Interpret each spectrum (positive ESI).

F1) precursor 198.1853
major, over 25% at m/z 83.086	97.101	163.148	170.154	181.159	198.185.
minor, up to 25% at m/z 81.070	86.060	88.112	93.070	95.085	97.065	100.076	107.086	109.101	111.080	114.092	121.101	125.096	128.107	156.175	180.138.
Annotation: Composition C12H24NO+; not identified further. RT 553 s.
Peak assignments: 198.185 C12H24NO+ (precursor) | 181.159 C12H21O+ | 170.154 C10H20NO+ | 163.148 C12H19+ | 156.175 C10H22N+ | 128.107 C7H14NO+ | 125.096 C8H13O+ | 121.101 C9H13+ | 114.092 C6H12NO+ | 111.080 C7H11O+ | 109.101 C8H13+ | 107.086 C8H11+ | 100.076 C5H10NO+ | 97.101 C7H13+ | 97.065 C6H9O+ | 95.085 C7H11+ | 93.070 C7H9+ | 88.112 C5H14N+ | 86.060 C4H8NO+ | 83.086 C6H11+ | 81.070 C6H9+

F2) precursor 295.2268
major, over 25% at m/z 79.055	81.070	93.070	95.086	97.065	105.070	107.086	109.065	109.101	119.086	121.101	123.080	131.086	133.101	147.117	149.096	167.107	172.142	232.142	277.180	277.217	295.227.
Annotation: Composition C18H31O3+; not identified further. RT 554 s.
Peak assignments: 295.227 C18H31O3+ (precursor) | 277.217 C18H29O2+ | 167.107 C10H15O2+ | 149.096 C10H13O+ | 147.117 C11H15+ | 133.101 C10H13+ | 131.086 C10H11+ | 123.080 C8H11O+ | 121.101 C9H13+ | 119.086 C9H11+ | 109.101 C8H13+ | 109.065 C7H9O+ | 107.086 C8H11+ | 105.070 C8H9+ | 97.065 C6H9O+ | 95.086 C7H11+ | 93.070 C7H9+ | 81.070 C6H9+ | 79.055 C6H7+

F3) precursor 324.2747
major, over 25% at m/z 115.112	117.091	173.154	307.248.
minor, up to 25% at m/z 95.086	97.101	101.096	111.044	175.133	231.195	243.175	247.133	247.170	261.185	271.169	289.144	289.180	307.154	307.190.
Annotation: C16H38NO5+; most likely C16H34O5 as [M+NH4]+. No structure assigned. Class: Organooxygen compounds. RT 554 s.
Peak assignments: 307.248 C16H35O5+ | 231.195 C13H27O3+ | 175.133 C9H19O3+ | 173.154 C10H21O2+ | 117.091 C6H13O2+ | 115.112 C7H15O+ | 111.044 C6H7O2+ | 101.096 C6H13O+ | 97.101 C7H13+ | 95.086 C7H11+
Possible structures for C16H34O5 [M+NH4]+ (probability): 0.45 CCCCOCC(C)OCC(C)OCC(C)OCC(C)O | 0.16 3-[3-[3-(3-butoxypropoxy)propoxy]propoxy]propan-1-ol, CCCCOCCCOCCCOCCCOCCCO | 0.04 2-[2-[2-(2-butoxypropoxy)propoxy]propoxy]propan-1-ol, CCCCOC(C)COC(C)COC(C)COC(C)CO | 0.35 other

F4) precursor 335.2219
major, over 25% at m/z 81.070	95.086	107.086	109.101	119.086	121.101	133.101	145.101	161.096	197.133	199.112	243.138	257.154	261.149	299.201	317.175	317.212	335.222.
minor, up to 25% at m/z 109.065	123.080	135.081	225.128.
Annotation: Composition C20H31O4+; not identified further. RT 554 s.
Peak assignments: 335.222 C20H31O4+ (precursor) | 317.212 C20H29O3+ | 299.201 C20H27O2+ | 261.149 C16H21O3+ | 257.154 C17H21O2+ | 161.096 C11H13O+ | 145.101 C11H13+ | 135.081 C9H11O+ | 133.101 C10H13+ | 123.080 C8H11O+ | 121.101 C9H13+ | 119.086 C9H11+ | 109.101 C8H13+ | 109.065 C7H9O+ | 107.086 C8H11+ | 95.086 C7H11+ | 81.070 C6H9+

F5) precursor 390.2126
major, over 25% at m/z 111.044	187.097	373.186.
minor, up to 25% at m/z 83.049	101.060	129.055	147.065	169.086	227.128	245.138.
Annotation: Composition C18H32NO8+; not identified further. Class: Carboxylic acids and derivatives. RT 555 s.
Peak assignments: 373.186 C18H29O8+ | 245.138 C12H21O5+ | 227.128 C12H19O4+ | 187.097 C9H15O4+ | 169.086 C9H13O3+ | 147.065 C6H11O4+ | 129.055 C6H9O3+ | 111.044 C6H7O2+ | 101.060 C5H9O2+ | 83.049 C5H7O+

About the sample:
Source given for the study: environmental samples
Acquired on: Q Exactive
Study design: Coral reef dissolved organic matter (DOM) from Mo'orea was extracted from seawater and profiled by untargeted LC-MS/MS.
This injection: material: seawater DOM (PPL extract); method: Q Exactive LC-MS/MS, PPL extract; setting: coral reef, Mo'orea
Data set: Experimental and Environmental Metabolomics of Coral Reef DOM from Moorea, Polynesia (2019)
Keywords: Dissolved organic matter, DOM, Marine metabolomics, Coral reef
